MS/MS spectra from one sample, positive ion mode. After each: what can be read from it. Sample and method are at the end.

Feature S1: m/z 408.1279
303.0855   100 = C16H15O6+ (loss of C3H7NO3)
273.0753   78 = C15H13O5+ (loss of C4H9NO4)
285.0750   40 = C16H13O5+ (loss of C3H9NO4)
259.0960   22 = C15H15O4+ (loss of C4H7NO5)
229.0854   16 = C14H13O3+ (loss of C5H9NO6)
304.0890   11
372.1069   11 = C19H18NO7+ (loss of 2 H2O)
257.0804   10 = C15H13O4+ (loss of C4H9NO5)
274.0786   8
390.1174   7 = C19H20NO8+ (loss of H2O)
286.0786   4
Interpretation: C19H22NO9+; most likely C19H21NO9 as [M+H]+. No structure assigned. Likely class: Benzene and substituted derivatives. Retention time: 242 s.
Candidates for C19H21NO9 [M+H]+, with the chance of each: 20% COc1cc(O)c(Oc2cc(C)cc(O)c2C(=O)NC(CO)C(=O)O)c(CO)c1 (in silico); 80% other

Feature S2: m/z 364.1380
303.0857   100 = C16H15O6+ (loss of C2H7NO)
285.0750   71 = C16H13O5+ (loss of C2H9NO2)
273.0753   57 = C15H13O5+ (loss of C3H9NO2)
259.0960   47 = C15H15O4+ (loss of C3H7NO3)
346.1276   25 = C18H20NO6+ (loss of H2O)
328.1171   22 = C18H18NO5+ (loss of 2 H2O)
229.0854   17 = C14H13O3+ (loss of C4H9NO4)
304.0890   13
257.0804   12 = C15H13O4+ (loss of C3H9NO3)
286.0785   8
274.0786   6
213.0906   6 = C14H13O2+ (loss of C4H9NO5)
241.0853   6 = C15H13O3+ (loss of C3H9NO4)
260.0997   5
Interpretation: C18H22NO7+; most likely C18H21NO7 as [M+H]+. No structure assigned. Likely class: Benzene and substituted derivatives. Retention time: 245 s.

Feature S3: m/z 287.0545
287.0546   100 = C15H11O6+ precursor
259.0595   20 = C14H11O5+ (loss of CO)
269.0439   19 = C15H9O5+ (loss of H2O)
113.0594   13
257.0439   9 = C14H9O5+ (loss of CH2O)
227.0697   5
231.0646   4 = C13H11O4+ (loss of C2O2)
270.0473   2
161.0593   2
260.0627   2
259.0942   2
241.0847   2
269.0781   1
165.0542   1
Interpretation: Composition C15H11O6+; not identified further. Retention time: 263 s.

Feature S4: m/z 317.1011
273.0750   100 = C15H13O5+ (loss of C2H4O)
285.0748   27 = C16H13O5+ (loss of CH4O)
303.0854   12 = C16H15O6+ (loss of CH2)
274.0783   10
230.0567   7
255.0645   6 = C15H11O4+ (loss of C2H6O2)
258.0515   5
217.0853   4 = C13H13O3+ (loss of C4H4O3)
Interpretation: C17H17O6+; most likely C17H16O6 as [M+H]+. No structure assigned. Retention time: 265 s.

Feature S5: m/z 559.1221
559.1218   100 = C30H23O11+ precursor
219.0647   63 = C12H11O4+
203.0698   46 = C12H11O3+
191.0699   43 = C11H11O3+
175.0749   40 = C11H11O2+
541.1107   35 = C30H21O10+ (loss of H2O)
313.0699   34 = C17H13O6+
247.0595   32 = C13H11O5+
195.0285   15 = C9H7O5+
347.0898   12 = C21H15O5+
301.0700   12 = C16H13O6+
151.0724   11
311.0544   10 = C17H11O6+
285.0749   9 = C16H13O5+
Interpretation: Composition C30H23O11+; not identified further. Retention time: 264 s.

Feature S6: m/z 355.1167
355.1167   100 = C20H19O6+ precursor
337.1064   79 = C20H17O5+ (loss of H2O)
319.0958   74 = C20H15O4+ (loss of 2 H2O)
160.0517   65 = C10H8O2+•
159.0438   61 = C10H7O2+ (loss of C10H12O4)
273.0695   43
301.0854   43 = C20H13O3+ (loss of 3 H2O)
137.0596   41 = C8H9O2+
272.0663   25
210.1123   17
151.0726   12
274.0726   10
320.0987   10
338.1089   10
Interpretation: Composition C20H19O6+; not identified further. Retention time: 241 s.

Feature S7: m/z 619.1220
523.0811   100 = C19H18F3N2O12+ (loss of C2H8O4)
511.0804   76 = C18H18F3N2O12+ (loss of C3H8O4)
553.0919   71
414.1324   69
295.0955   59 = C18H15O4+
601.1128   40 = C21H24F3N2O15+ (loss of H2O)
301.0702   29 = C16H13O6+
565.0908   29 = C21H20F3N2O13+ (loss of 3 H2O)
423.1327   24
257.0803   21 = C15H13O4+
294.0882   19 = C18H14O4+•
547.0806   17 = C21H18F3N2O12+ (loss of H8O4)
524.0841   16
557.0835   15 = C19H20F3N2O14+ (loss of C2H6O2)
Interpretation: C21H26F3N2O16+ fits the precursor and fragments; [M+H]+ of C21H25F3N2O16. Structure not assigned. Retention time: 266 s.

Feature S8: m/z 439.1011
439.1011   100 = C23H19O9+ precursor
421.0906   85 = C23H17O8+ (loss of H2O)
393.0959   28 = C22H17O7+ (loss of CH2O2)
375.0852   26 = C22H15O6+ (loss of CH2O2 + H2O)
403.0800   14 = C23H15O7+ (loss of 2 H2O)
422.0938   13
283.0593   9 = C16H11O5+ (loss of C7H8O4)
285.0750   8 = C16H13O5+ (loss of C7H6O4)
301.0697   6 = C16H13O6+ (loss of C7H6O3)
329.0643   6 = C17H13O7+ (loss of C6H6O2)
137.0231   6 = C7H5O3+
299.0540   4 = C16H11O6+ (loss of C7H8O3)
311.0539   4 = C17H11O6+ (loss of C6H8O3)
328.0567   4
Interpretation: Composition C23H19O9+; not identified further. Retention time: 246 s.

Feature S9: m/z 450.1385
303.0857   100 = C16H15O6+ (loss of C5H9NO4)
285.0752   71 = C16H13O5+ (loss of C5H11NO5)
273.0754   64 = C15H13O5+ (loss of C6H11NO5)
259.0961   25 = C15H15O4+ (loss of C6H9NO6)
229.0856   14 = C14H13O3+
304.0890   10
257.0803   9 = C15H13O4+ (loss of C6H11NO6)
432.1281   7 = C21H22NO9+ (loss of H2O)
286.0786   7
274.0786   6
Interpretation: Composition C21H24NO10+; not identified further. Retention time: 248 s.

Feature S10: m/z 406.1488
303.0857   100 = C16H15O6+ (loss of C4H9NO2)
285.0751   79 = C16H13O5+ (loss of C4H11NO3)
273.0753   49 = C15H13O5+ (loss of C5H11NO3)
259.0961   45 = C15H15O4+ (loss of C5H9NO4)
98.0599   22 = C5H8NO+
388.1383   19 = C20H22NO7+ (loss of H2O)
229.0855   14 = C14H13O3+ (loss of C6H11NO5)
304.0892   11
257.0802   9 = C15H13O4+ (loss of C5H11NO4)
286.0783   9
274.0785   5
213.0909   5 = C14H13O2+ (loss of C6H11NO6)
241.0857   4 = C15H13O3+ (loss of C5H11NO5)
260.0994   4
Interpretation: C20H24NO8+; most likely C20H23NO8 as [M+H]+. No structure assigned. Likely class: Benzene and substituted derivatives. Retention time: 259 s.
Candidates for C20H23NO8 [M+H]+, with the chance of each: 18% COc1cc(O)c(Oc2cc(C)cc(O)c2C(=O)NCCCC(=O)O)c(CO)c1 (in silico); 82% other

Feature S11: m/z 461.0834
443.0727   100 = C23H16NaO8+ (loss of H2O)
461.0833   98 = C23H18NaO9+ precursor
425.2677   18
444.0760   14
407.2568   6
443.2767   4
Interpretation: C23H18NaO9+; most likely C23H18O9 as [M+Na]+. No structure assigned. Another ion of the same compound would help confirm this. Retention time: 246 s.

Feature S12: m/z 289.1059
289.1049   100 = C16H17O5+ precursor
259.0960   99 = C15H15O4+ (loss of CH2O)
271.0959   70 = C16H15O4+ (loss of H2O)
165.0543   28 = C9H9O3+ (loss of C7H8O2)
244.0725   26 = C14H12O4+•
137.0596   24 = C8H9O2+ (loss of C8H8O3)
243.1009   20 = C15H15O3+ (loss of CH2O2)
109.0283   14 = C6H5O2+ (loss of C10H12O3)
271.0604   13
241.0858   13 = C15H13O3+ (loss of CH4O2)
213.0907   13 = C14H13O2+ (loss of C2H4O3)
149.0596   13 = C9H9O2+ (loss of C7H8O3)
189.0541   12 = C11H9O3+ (loss of C5H8O2)
191.0698   12 = C11H11O3+ (loss of C5H6O2)
Interpretation: C16H17O5+; most likely C16H16O5 as [M+H]+. No structure assigned. Retention time: 242 s.

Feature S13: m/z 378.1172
303.0855   100 = C16H15O6+ (loss of C2H5NO2)
273.0752   61 = C15H13O5+ (loss of C3H7NO3)
285.0750   39 = C16H13O5+ (loss of C2H7NO3)
259.0960   23 = C15H15O4+ (loss of C3H5NO4)
229.0854   17 = C14H13O3+ (loss of C4H7NO5)
304.0890   11
257.0802   10 = C15H13O4+ (loss of C3H7NO4)
274.0786   9
360.1067   7 = C18H18NO7+ (loss of H2O)
213.0905   4 = C14H13O2+ (loss of C4H7NO6)
286.0786   4
Interpretation: Composition C18H20NO8+; not identified further. Retention time: 249 s.

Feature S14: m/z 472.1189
472.1203   100 = C21H23NNaO10+ precursor
325.0674   32 = C16H14NaO6+ (loss of C5H9NO4)
170.0421   14 = C5H9NNaO4+
424.1180   13
454.1104   12 = C21H21NNaO9+ (loss of H2O)
436.1180   11
343.0778   10 = C16H16NaO7+ (loss of C5H7NO3)
295.0570   10 = C15H12NaO5+ (loss of C6H11NO5)
391.0965   9
152.0315   9 = C5H7NNaO3+
326.0712   3
294.0491   3 = C15H11NaO5+•
379.0965   3
335.0324   3
Interpretation: C21H23NNaO10+; most likely C21H23NO10 as [M+Na]+. No structure assigned. Retention time: 249 s.

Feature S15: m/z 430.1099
430.1097   100 = C19H21NNaO9+ precursor
325.0675   45 = C16H14NaO6+ (loss of C3H7NO3)
412.0999   15 = C19H19NNaO8+ (loss of H2O)
295.0569   14 = C15H12NaO5+ (loss of C4H9NO4)
128.0316   12 = C3H7NNaO3+
343.0779   5 = C16H16NaO7+ (loss of C3H5NO2)
326.0696   4
294.0493   4
214.1070   3 = C10H16NO4+
412.1506   2
412.2825   2
273.0751   2 = C15H13O5+ (loss of C4H8NNaO4)
307.0569   2 = C16H12NaO5+ (loss of C3H9NO4)
Interpretation: C19H21NNaO9+; most likely C19H21NO9 as [M+Na]+. No structure assigned. Likely class: Benzene and substituted derivatives. Another ion of the same compound would help confirm this. Retention time: 243 s.

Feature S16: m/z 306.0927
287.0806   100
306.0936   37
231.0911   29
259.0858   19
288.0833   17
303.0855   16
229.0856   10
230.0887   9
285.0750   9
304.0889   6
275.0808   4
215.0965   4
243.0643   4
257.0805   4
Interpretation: No confident match or formula. Retention time: 246 s.

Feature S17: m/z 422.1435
303.0855   100 = C16H15O6+ (loss of C4H9NO3)
273.0753   76 = C15H13O5+ (loss of C5H11NO4)
285.0750   33 = C16H13O5+ (loss of C4H11NO4)
386.1224   21 = C20H20NO7+ (loss of 2 H2O)
259.0959   19 = C15H15O4+ (loss of C5H9NO5)
229.0847   15 = C14H13O3+ (loss of C6H11NO6)
304.0891   10
257.0802   9 = C15H13O4+ (loss of C5H11NO5)
274.0784   7
404.1325   6 = C20H22NO8+ (loss of H2O)
403.2093   5
Interpretation: C20H24NO9+; most likely C20H23NO9 as [M+H]+. No structure assigned. Likely class: Benzene and substituted derivatives. Retention time: 253 s.
Candidates for C20H23NO9 [M+H]+, with the chance of each: 12% COc1cc(O)c(Oc2cc(C)cc(O)c2C(=O)NC(C(=O)O)C(C)O)c(CO)c1 (in silico); 88% other

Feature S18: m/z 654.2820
654.2822   100 = C34H41FN3O9+ precursor
543.2150   15
314.1204   8 = C21H15FN2+•
332.1308   5
151.0387   5 = C8H7O3+
626.2867   5 = C33H41FN3O8+ (loss of CO)
398.1408   4 = C25H19FN2O2+•
509.2094   4 = C31H28FN3O3+•
636.2698   3 = C34H39FN3O8+ (loss of H2O)
363.1515   2 = C15H25NO9+•
544.2193   2
273.0750   2 = C15H13O5+
592.2820   2 = C33H39FN3O6+ (loss of CH2O3)
431.1984   2
Interpretation: Ion C34H41FN3O9+; neutral C34H40FN3O9, RDBE 16; structure open. Retention time: 252 s.

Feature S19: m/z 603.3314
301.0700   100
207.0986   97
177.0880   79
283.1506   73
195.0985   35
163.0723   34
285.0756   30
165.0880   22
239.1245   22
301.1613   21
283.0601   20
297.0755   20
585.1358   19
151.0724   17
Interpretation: Unassigned. Retention time: 262 s.

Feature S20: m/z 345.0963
273.0753   100 = C15H13O5+ (loss of C3H4O2)
303.0857   42 = C16H15O6+ (loss of C2H2O)
259.0960   13 = C15H15O4+ (loss of C3H2O3)
274.0786   10
285.0750   7 = C16H13O5+ (loss of C2H4O2)
229.0854   6 = C14H13O3+ (loss of C4H4O4)
257.0804   5 = C15H13O4+ (loss of C3H4O3)
177.0881   5
299.0571   5
304.0894   5
345.0960   4 = C18H17O7+ precursor
Interpretation: C18H17O7+; most likely C18H16O7 as [M+H]+. No structure assigned. Retention time: 242 s.

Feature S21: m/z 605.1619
315.0855   100 = C17H15O6+
303.0855   91 = C16H15O6+
285.0750   76 = C16H13O5+
297.0749   42 = C17H13O5+
257.0803   27 = C15H13O4+
569.1409   23
271.0959   21 = C16H15O4+
586.1403   21
587.1456   21
229.0854   19 = C14H13O3+
273.0749   16 = C15H13O5+
605.1560   15
259.0959   10 = C15H15O4+
151.0387   10 = C8H7O3+
Interpretation: Composition C32H29O12+; not identified further. Retention time: 246 s.

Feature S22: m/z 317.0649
299.0542   100 = C16H11O6+ (loss of H2O)
273.0751   15 = C15H13O5+ (loss of CO2)
317.0642   12 = C16H13O7+ precursor
300.0576   9
Interpretation: Composition C16H13O7+; not identified further. Retention time: 243 s.

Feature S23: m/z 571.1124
553.1022   100 = C23H15F2N8O7+ (loss of H2O)
509.1116   69 = C22H15F2N8O5+ (loss of CH2O3)
494.0887   46
508.1046   37 = C22H14F2N8O5+•
257.0804   20
375.0150   19
554.1043   18
240.0777   17
510.1161   12
229.0855   10
466.0931   10
285.0748   10
241.0848   8
495.0914   8
Interpretation: C23H17F2N8O8+ fits the precursor and fragments; [M+H]+ of C23H16F2N8O8. Structure not assigned. Retention time: 247 s.

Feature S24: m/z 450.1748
285.0750   100 = C16H13O5+ (loss of C6H15NO4)
303.0854   53 = C16H15O6+ (loss of C6H13NO3)
259.0959   51 = C15H15O4+ (loss of C7H13NO5)
273.0751   32 = C15H13O5+ (loss of C7H15NO4)
432.1648   13 = C22H26NO8+ (loss of H2O)
286.0784   10
229.0853   9 = C14H13O3+
257.0802   7 = C15H13O4+ (loss of C7H15NO5)
433.0902   7
148.0963   6 = C6H14NO3+
304.0889   5
393.0678   5
260.0996   5
213.0906   5 = C14H13O2+
Interpretation: C22H28NO9+; most likely C22H27NO9 as [M+H]+. No structure assigned. Retention time: 255 s.

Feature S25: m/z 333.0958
273.0753   100 = C15H13O5+ (loss of C2H4O2)
285.0752   13 = C16H13O5+ (loss of CH4O2)
317.0647   10 = C16H13O7+ (loss of CH4)
153.0543   7 = C8H9O3+ (loss of C9H8O4)
Interpretation: Ion formula probably C17H17O7+. Retention time: 249 s.

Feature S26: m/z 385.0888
385.0884   100 = C18H18NaO8+ precursor
343.0780   40 = C16H16NaO7+ (loss of C2H2O)
325.0675   22 = C16H14NaO6+ (loss of C2H4O2)
367.0777   13 = C18H16NaO7+ (loss of H2O)
175.1227   8
295.0570   7 = C15H12NaO5+ (loss of C3H6O3)
245.1510   5
273.0756   4 = C15H13O5+ (loss of C3H5NaO3)
344.0811   4
215.0311   4 = C10H8NaO4+ (loss of C8H10O4)
294.0490   3
190.0234   3
326.0710   3
163.0362   3 = C7H8NaO3+
Interpretation: C18H18NaO8+; most likely C18H18O8 as [M+Na]+. No structure assigned. Retention time: 242 s.

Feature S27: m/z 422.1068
273.0753   100 = C15H13O5+ (loss of C4H7NO5)
382.0888   13 = C17H18O10+•
274.0786   11
317.0648   10 = C16H13O7+ (loss of C3H7NO3)
Interpretation: Composition C19H20NO10+; not identified further. Likely class: Benzene and substituted derivatives. Retention time: 243 s.

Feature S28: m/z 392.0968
273.0752   100 = C15H13O5+ (loss of C3H5NO4)
274.0786   10
149.0231   10 = C8H5O3+
317.0647   9 = C16H13O7+ (loss of C2H5NO2)
Interpretation: Ion formula probably C18H18NO9+. Retention time: 251 s.

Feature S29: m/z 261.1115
261.1114   100 = C15H17O4+ precursor
201.0907   41 = C13H13O2+ (loss of C2H4O2)
243.1012   24 = C15H15O3+ (loss of H2O)
203.0699   18 = C12H11O3+ (loss of C3H6O)
177.0907   5 = C11H13O2+ (loss of C4H4O2)
200.0830   3
216.0177   3
199.0750   3 = C13H11O2+ (loss of C2H6O2)
202.0942   3
244.1045   2
217.0855   2 = C13H13O3+ (loss of C2H4O)
205.0858   2 = C12H13O3+ (loss of C3H4O)
Interpretation: C15H17O4+; most likely C15H16O4 as [M+H]+. No structure assigned. Retention time: 241 s.

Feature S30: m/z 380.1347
303.0857   100 = C16H15O6+ (loss of C2H7NO2)
273.0754   57 = C15H13O5+ (loss of C3H9NO3)
362.1021   53
132.0806   52
380.1375   49 = C18H22NO8+ precursor
259.0961   38 = C15H15O4+ (loss of C3H7NO4)
91.0541   25 = C7H7+
323.1173   15
339.0467   12
285.0748   12 = C16H13O5+ (loss of C2H9NO3)
304.0890   11
363.1048   7
301.0699   7 = C16H13O6+ (loss of C2H9NO2)
274.0783   6
Interpretation: Composition C18H22NO8+; not identified further. Retention time: 241 s.

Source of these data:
Organism or sample type: Alternaria
Mass spectrometer: Q Exactive
Sample: method: C18 reverse phase, positive ESI, Q Exactive; extract: ethyl acetate; time: 3 weeks; material: fungal culture extract
Title: Chemical and Genetic Fungal Diversity
MassIVE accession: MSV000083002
